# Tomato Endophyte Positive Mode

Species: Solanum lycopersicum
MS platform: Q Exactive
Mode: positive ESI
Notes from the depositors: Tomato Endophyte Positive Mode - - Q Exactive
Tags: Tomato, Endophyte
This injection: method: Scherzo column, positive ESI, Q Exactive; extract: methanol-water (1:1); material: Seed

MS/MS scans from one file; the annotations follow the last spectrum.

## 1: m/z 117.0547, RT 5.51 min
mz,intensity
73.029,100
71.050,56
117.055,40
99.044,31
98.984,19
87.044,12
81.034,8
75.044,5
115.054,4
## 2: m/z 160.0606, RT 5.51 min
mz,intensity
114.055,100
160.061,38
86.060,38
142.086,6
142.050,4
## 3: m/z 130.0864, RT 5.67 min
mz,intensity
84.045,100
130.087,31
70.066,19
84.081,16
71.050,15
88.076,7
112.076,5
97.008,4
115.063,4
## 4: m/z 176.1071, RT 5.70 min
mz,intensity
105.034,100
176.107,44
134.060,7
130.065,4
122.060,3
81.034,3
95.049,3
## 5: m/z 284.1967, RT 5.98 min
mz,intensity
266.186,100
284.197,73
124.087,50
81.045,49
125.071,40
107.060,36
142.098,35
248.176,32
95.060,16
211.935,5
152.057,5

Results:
1 (117.0547): Ion C5H9O3+, likely [M+H]+ of C5H8O3; structure open.
Assigned peaks: 117.055 C5H9O3+ (precursor); 99.044 C5H7O2+ loss of H2O; 87.044 C4H7O2+ loss of CH2O; 81.034 C5H5O+ loss of 2 H2O; 75.044 C3H7O2+ loss of C2H2O; 73.029 C3H5O2+ loss of C2H4O; 71.050 C4H7O+ loss of CH2O2
2 (160.0606): Composition C6H10NO4+; not identified further.
Assigned peaks: 160.061 C6H10NO4+ (precursor); 114.055 C5H8NO2+ loss of CH2O2; 86.060 C4H8NO+ loss of C2H2O3
3 (130.0864): Composition C6H12NO2+; not identified further.
Assigned peaks: 130.087 C6H12NO2+ (precursor); 112.076 C6H10NO+ loss of H2O; 88.076 C4H10NO+ loss of C2H2O; 84.081 C5H10N+ loss of CH2O2; 84.045 C4H6NO+ loss of C2H6O; 71.050 C4H7O+ loss of C2H5NO; 70.066 C4H8N+ loss of C2H4O2
4 (176.1071): Composition C11H14NO+; not identified further.
Assigned peaks: 176.107 C11H14NO+ (precursor); 134.060 C8H8NO+ loss of C3H6; 130.065 C9H8N+ loss of C2H6O; 105.034 C7H5O+ loss of C4H9N
5 (284.1967): Ion C14H26N3O3+, likely [M+H]+ of C14H25N3O3; structure open.
Possible structures for C14H25N3O3 [M+H]+ (probability): CCCCCC(O)CC(=O)NC(CO)Cc1cnc[nH]1 (in silico): 0.07; CCC(O)CCCCC(=O)NC(CO)Cc1cnc[nH]1 (in silico): 0.03; O=C(CCCCCCCO)NC(CO)Cc1cnc[nH]1 (in silico): 0.03; not listed: 0.87
Assigned peaks: 284.197 C14H26N3O3+ (precursor); 266.186 C14H24N3O2+ loss of H2O; 248.176 C14H22N3O+ loss of 2 H2O; 142.098 C6H12N3O+; 125.071 C6H9N2O+; 124.087 C6H10N3+; 107.060 C6H7N2+; 95.060 C5H7N2+; 81.045 C4H5N2+
